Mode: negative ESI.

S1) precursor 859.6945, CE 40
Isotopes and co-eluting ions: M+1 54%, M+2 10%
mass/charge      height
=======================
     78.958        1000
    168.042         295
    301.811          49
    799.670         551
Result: Level 3: SM 42:1;O2 | C47H95N2O6P | [M+HCOO]-. Eluted at 7.3 min.
Peaks: 78.958: O3P-; 168.042: C4H11NO4P-; 799.670: C46H92N2O6P- (C2H4O2 lost)

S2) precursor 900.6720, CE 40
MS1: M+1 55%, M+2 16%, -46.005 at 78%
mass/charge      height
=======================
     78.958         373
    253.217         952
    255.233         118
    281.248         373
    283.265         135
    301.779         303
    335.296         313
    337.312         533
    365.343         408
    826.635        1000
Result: Fragments are those of a phosphatidylcholine. Mass fits PC 40:2, C48H92NO8P, as [M+CH3COO]-. Eluted at 7.3 min.
Peaks: 78.958: O3P-; 253.217: C16H29O2-; 255.233: C16H31O2-; 281.248: C18H33O2-; 335.296: C22H39O2-

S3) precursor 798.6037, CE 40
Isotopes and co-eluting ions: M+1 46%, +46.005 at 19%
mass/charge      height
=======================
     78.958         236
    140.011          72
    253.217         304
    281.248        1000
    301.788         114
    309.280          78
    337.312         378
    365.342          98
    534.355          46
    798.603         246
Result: Lipid: PE 18:1_22:1 (C45H86NO8P, [M-H]-). Eluted at 7.3 min.
Peaks: 140.011: C2H7NO4P-; 253.217: C16H29O2-; 281.248: C18H33O2-; 309.280: C20H37O2-; 365.342: C24H45O2-; 534.355: C27H53NO7P-; 798.603: C45H85NO8P- (precursor)

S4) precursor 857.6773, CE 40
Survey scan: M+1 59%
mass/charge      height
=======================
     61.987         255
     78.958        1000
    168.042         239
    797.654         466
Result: Fragments are those of a sphingomyelin. Mass fits SM 42:2;O2, C47H93N2O6P, as [M+HCOO]-. Only the total of carbons and double bonds is known. Eluted at 7.4 min.
Peaks: 168.042: C4H11NO4P-; 797.654: C46H90N2O6P- (C2H4O2 lost)

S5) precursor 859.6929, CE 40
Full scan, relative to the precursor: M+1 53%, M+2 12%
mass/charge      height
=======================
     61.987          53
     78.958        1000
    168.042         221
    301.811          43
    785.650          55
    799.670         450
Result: SM 42:1;O2, C47H95N2O6P, [M+HCOO]-; sphingomyelin by its class-specific fragments. Eluted at 7.4 min.
Peaks: 168.042: C4H11NO4P-; 799.670: C46H92N2O6P- (C2H4O2 lost)

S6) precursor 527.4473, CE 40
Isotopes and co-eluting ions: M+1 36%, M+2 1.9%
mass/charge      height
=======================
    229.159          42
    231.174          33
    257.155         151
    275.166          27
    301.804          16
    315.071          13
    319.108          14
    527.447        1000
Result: Likely formula C35H60O3 ([M-H]-, ion C35H59O3-). Estimated probability 0.99. Eluted at 7.4 min.
Ranked candidates for C35H60O3 [M-H]-: CCCCCCCCCCCCCCCCCCOC(=O)C=Cc1cc(C(C)(C)C)c(O)c(C(C)(C)C)c1 23%; CCCCCCCCCCCCCCCCCCOC(=O)C=Cc1cc(C(C)(C)C)cc(C(C)(C)C)c1O 8%; octadecyl 2-(3,5-ditert-butyl-2-hydroxyphenyl)prop-2-enoate, C=C(C(=O)OCCCCCCCCCCCCCCCCCC)c1cc(C(C)(C)C)cc(C(C)(C)C)c1O 3%; other 66%
Peaks: 229.159: C16H21O-; 257.155: C17H21O2-; 527.447: C35H59O3- (precursor)

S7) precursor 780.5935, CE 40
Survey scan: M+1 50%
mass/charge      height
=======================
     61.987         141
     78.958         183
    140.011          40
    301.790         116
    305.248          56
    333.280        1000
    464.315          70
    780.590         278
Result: The ion is C45H83NO7P-. Likely class: Glycerophospholipids. Estimated probability 0.99. Eluted at 7.4 min.
Peaks: 78.958: O3P-; 140.011: C2H7NO4P-; 305.248: C20H33O2-; 333.280: C22H37O2-; 464.315: C23H47NO6P-; 780.590: C45H83NO7P- (precursor)

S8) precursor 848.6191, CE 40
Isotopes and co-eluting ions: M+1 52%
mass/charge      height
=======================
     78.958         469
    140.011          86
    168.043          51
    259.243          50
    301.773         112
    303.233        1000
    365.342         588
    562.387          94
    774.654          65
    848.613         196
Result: Fragments are those of a phosphatidylethanolamine. Mass fits PE 20:4_24:1, C49H88NO8P, as [M-H]-. Eluted at 7.4 min.
Peaks: 140.011: C2H7NO4P-; 168.043: C4H11NO4P-; 259.243: C19H31-; 303.233: C20H31O2-; 365.342: C24H45O2-; 562.387: C29H57NO7P-; 848.613: C49H87NO8P- (precursor)

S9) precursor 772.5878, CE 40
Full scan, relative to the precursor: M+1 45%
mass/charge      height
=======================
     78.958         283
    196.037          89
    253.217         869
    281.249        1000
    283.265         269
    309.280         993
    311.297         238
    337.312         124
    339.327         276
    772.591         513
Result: Level 3: PE 38:1 | C43H84NO8P | [M-H]-. Only the total of carbons and double bonds is known. Eluted at 7.4 min.
Peaks: 78.958: O3P-; 196.037: C5H11NO5P-; 253.217: C16H29O2-; 281.249: C18H33O2-; 309.280: C20H37O2-; 339.327: C22H43O2-; 772.591: C43H83NO8P- (precursor)

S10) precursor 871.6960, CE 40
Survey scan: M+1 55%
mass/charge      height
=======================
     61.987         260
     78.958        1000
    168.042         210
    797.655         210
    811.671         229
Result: [M+HCOO]- of SM 43:2;O2, C48H95N2O6P (rule-based lipid annotation). Eluted at 7.4 min.
Peaks: 168.042: C4H11NO4P-; 797.655: C46H90N2O6P- (C3H6O2 lost); 811.671: C47H92N2O6P- (C2H4O2 lost)

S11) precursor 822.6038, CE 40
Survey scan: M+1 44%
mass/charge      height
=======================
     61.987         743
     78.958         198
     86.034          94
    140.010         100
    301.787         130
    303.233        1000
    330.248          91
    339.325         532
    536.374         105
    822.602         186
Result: PE 20:4_22:0, C47H86NO8P, [M-H]-; phosphatidylethanolamine by its class-specific fragments. Eluted at 7.5 min.
Peaks: 78.958: O3P-; 140.010: C6H4O4-•; 303.233: C20H31O2-; 822.602: C47H85NO8P- (precursor)

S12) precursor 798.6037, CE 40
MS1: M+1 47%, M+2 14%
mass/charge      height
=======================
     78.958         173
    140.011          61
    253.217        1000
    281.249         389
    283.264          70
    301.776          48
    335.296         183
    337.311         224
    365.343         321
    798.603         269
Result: Fragments are those of a phosphatidylethanolamine. Mass fits PE 40:2, C45H86NO8P, as [M-H]-. Eluted at 7.5 min.
Peaks: 140.011: C2H7NO4P-; 253.217: C16H29O2-; 281.249: C18H33O2-; 283.264: C18H35O2-; 335.296: C22H39O2-; 337.311: C22H41O2-; 365.343: C24H45O2-; 798.603: C45H85NO8P- (precursor)

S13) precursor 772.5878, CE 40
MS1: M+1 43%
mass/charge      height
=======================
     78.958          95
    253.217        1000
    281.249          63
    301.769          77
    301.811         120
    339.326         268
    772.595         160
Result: Likely formula C43H84NO8P ([M-H]-, ion C43H83NO8P-). Likely class: Glycerophospholipids. Estimated probability 0.98. Eluted at 7.5 min.
Peaks: 78.958: O3P-; 253.217: C16H29O2-; 281.249: C18H33O2-; 339.326: C22H43O2-

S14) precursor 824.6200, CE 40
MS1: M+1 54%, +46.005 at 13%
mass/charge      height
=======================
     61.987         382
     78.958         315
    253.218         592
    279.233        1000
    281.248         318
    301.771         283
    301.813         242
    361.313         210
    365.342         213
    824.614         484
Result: [M-H]- of PE 42:3, C47H88NO8P (rule-based lipid annotation). Eluted at 7.5 min.
Peaks: 78.958: O3P-; 253.218: C16H29O2-; 279.233: C18H31O2-; 281.248: C18H33O2-; 365.342: C24H45O2-; 824.614: C47H87NO8P- (precursor)

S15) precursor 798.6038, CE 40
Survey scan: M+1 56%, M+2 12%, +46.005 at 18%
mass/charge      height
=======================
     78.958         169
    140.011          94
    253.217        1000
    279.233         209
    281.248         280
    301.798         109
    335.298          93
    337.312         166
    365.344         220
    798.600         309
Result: Lipid: PE 40:2 (C45H86NO8P, [M-H]-). Eluted at 7.6 min.
Peaks: 78.958: O3P-; 253.217: C16H29O2-; 279.233: C18H31O2-; 281.248: C18H33O2-; 337.312: C22H41O2-; 798.600: C45H85NO8P- (precursor)

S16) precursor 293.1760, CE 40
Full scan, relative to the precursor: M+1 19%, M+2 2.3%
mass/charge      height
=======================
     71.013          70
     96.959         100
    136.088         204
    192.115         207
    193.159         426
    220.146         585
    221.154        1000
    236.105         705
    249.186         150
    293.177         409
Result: Precursor ion composition C17H25O4-; no structure assigned. Eluted at 7.7 min.
Peaks: 136.088: C9H12O-•; 192.115: C12H16O2-•; 193.159: C13H21O-; 220.146: C14H20O2-•; 221.154: C14H21O2- (C3H4O2 lost); 236.105: C13H16O4-•; 249.186: C16H25O2- (CO2 lost); 293.177: C17H25O4- (precursor)

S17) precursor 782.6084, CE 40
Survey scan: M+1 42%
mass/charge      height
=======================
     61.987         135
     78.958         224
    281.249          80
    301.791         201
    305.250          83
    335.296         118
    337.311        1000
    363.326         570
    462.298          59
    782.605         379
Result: The ion is C45H85NO7P-. Likely class: Glycerophospholipids. Estimated probability 1.00. Eluted at 7.7 min.
Peaks: 337.311: C22H41O2-; 363.326: C24H43O2-; 462.298: C23H45NO6P-; 782.605: C45H85NO7P- (precursor)

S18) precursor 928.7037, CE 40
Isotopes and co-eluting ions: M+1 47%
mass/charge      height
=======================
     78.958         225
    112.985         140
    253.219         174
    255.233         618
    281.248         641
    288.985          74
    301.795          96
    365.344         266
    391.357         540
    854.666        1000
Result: Fragments are those of a phosphatidylcholine. Mass fits PC 16:0_26:2, C50H96NO8P, as [M+CH3COO]-. Eluted at 7.8 min.
Peaks: 78.958: O3P-; 255.233: C16H31O2-; 281.248: C18H33O2-; 391.357: C26H47O2-

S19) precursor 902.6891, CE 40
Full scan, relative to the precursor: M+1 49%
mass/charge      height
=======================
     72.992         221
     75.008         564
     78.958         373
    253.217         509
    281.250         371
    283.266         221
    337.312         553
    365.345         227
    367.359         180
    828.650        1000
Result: PC 40:1, C48H94NO8P, [M+CH3COO]-; phosphatidylcholine by its class-specific fragments. Sum composition; the individual chains are not resolved. Eluted at 7.9 min.
Peaks: 72.992: C2HO3-; 253.217: C16H29O2-

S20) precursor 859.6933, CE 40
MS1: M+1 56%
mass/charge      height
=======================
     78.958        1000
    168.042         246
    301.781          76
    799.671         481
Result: sphingomyelin; SM 42:1;O2; C47H95N2O6P; [M+HCOO]-. Eluted at 7.9 min.
Peaks: 168.042: C8H8O4-•; 799.671: C46H92N2O6P- (C2H4O2 lost)

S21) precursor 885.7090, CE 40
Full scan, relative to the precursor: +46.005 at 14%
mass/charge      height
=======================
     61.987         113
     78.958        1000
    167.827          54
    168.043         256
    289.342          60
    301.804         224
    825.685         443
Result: sphingomyelin; SM 44:2;O2; C49H97N2O6P; [M+HCOO]-. Eluted at 7.9 min.
Peaks: 168.043: C4H11NO4P-; 825.685: C48H94N2O6P- (C2H4O2 lost)

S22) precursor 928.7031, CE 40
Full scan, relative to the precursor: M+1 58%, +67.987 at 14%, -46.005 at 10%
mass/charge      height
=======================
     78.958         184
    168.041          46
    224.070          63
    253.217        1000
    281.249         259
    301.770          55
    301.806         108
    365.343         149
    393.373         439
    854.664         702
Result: phosphatidylcholine; PC 42:2; C50H96NO8P; [M+CH3COO]-. Only the total of carbons and double bonds is known. Eluted at 7.9 min.
Peaks: 78.958: O3P-; 253.217: C16H29O2-; 281.249: C18H33O2-; 365.343: C24H45O2-; 393.373: C26H49O2-; 854.664: C49H93NO8P- (C3H6O2 lost)

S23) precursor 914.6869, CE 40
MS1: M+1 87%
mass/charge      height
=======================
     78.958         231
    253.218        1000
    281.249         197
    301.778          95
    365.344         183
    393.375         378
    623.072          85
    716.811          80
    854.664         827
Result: phosphatidylcholine; PC 16:1_26:1; C50H96NO8P; [M+HCOO]-. Eluted at 7.9 min.
Peaks: 78.958: O3P-; 253.218: C16H29O2-; 281.249: C18H33O2-; 854.664: C49H93NO8P- (C2H4O2 lost)

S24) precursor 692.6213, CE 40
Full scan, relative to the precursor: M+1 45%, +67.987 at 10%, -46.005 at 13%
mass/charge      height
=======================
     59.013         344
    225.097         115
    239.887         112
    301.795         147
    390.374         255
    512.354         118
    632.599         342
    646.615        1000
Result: The ion is C43H82NO5-. Estimated probability 0.98. Eluted at 8.0 min.
Peaks: 390.374: C26H48NO-; 632.599: C41H78NO3- (C2H4O2 lost); 646.615: C42H80NO3- (CH2O2 lost)

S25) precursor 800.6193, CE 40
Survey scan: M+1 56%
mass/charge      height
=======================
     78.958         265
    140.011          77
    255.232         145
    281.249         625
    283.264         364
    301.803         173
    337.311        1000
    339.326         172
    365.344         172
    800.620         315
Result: Lipid: PE 40:1 (C45H88NO8P, [M-H]-). Eluted at 8.0 min.
Peaks: 140.011: C2H7NO4P-; 255.232: C16H31O2-; 281.249: C18H33O2-; 283.264: C18H35O2-; 337.311: C22H41O2-; 339.326: C22H43O2-; 800.620: C45H87NO8P- (precursor)

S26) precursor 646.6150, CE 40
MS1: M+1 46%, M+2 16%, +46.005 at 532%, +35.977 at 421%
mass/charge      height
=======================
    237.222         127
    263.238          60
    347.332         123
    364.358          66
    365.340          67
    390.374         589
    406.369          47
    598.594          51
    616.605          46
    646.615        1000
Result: The ion is C42H80NO3-. Likely class: Sphingolipids. Estimated probability 1.00. Eluted at 8.0 min.
Peaks: 237.222: C16H29O-; 263.238: C18H31O-; 347.332: C24H43O-; 364.358: C24H46NO-; 390.374: C26H48NO-; 406.369: C26H48NO2-; 598.594: C41H76NO- (CH4O2 lost); 646.615: C42H80NO3- (precursor)

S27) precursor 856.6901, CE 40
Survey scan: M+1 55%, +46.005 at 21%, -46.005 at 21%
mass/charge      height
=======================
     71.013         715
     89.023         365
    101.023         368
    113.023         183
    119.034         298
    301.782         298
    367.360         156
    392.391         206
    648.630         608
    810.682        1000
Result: The ion is C49H94NO10-. Estimated probability 0.99. Eluted at 8.0 min.
Peaks: 89.023: C3H5O3-; 119.034: C4H7O4-; 648.630: C42H82NO3-; 810.682: C48H92NO8- (CH2O2 lost)

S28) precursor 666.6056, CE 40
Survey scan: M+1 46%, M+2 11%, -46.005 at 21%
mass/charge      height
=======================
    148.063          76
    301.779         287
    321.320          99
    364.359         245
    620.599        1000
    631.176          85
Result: The ion is C41H80NO5-. Likely class: Sphingolipids. Estimated probability 1.00. Eluted at 8.0 min.
Peaks: 364.359: C24H46NO-; 620.599: C40H78NO3- (CH2O2 lost)

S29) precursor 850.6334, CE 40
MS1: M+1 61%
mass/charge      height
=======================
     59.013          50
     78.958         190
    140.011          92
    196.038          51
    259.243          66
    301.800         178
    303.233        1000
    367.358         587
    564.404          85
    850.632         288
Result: phosphatidylethanolamine; PE 20:4_24:0; C49H90NO8P; [M-H]-. Eluted at 8.0 min.
Peaks: 59.013: C2H3O2-; 140.011: C2H7NO4P-; 196.038: C5H11NO5P-; 259.243: C19H31-; 303.233: C20H31O2-; 367.358: C24H47O2-; 850.632: C49H89NO8P- (precursor)

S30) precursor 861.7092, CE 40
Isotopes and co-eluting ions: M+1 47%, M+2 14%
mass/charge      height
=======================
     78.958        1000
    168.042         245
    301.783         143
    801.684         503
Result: SM 42:0;O2, C47H97N2O6P, [M+HCOO]-; sphingomyelin by its class-specific fragments. Sum composition; the individual chains are not resolved. Eluted at 8.1 min.
Peaks: 168.042: C4H11NO4P-; 801.684: C46H94N2O6P- (C2H4O2 lost)

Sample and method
Sample origin: Homo sapiens
Instrument: Thermo Q Exactive HF hybrid Orbitrap
Study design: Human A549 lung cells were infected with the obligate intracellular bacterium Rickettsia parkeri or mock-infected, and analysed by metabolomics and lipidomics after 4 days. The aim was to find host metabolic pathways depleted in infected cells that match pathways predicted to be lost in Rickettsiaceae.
Strain: A549
Treatment: mock infection (DMEM only)
Time: 4 days
Material: A549 cells
Title: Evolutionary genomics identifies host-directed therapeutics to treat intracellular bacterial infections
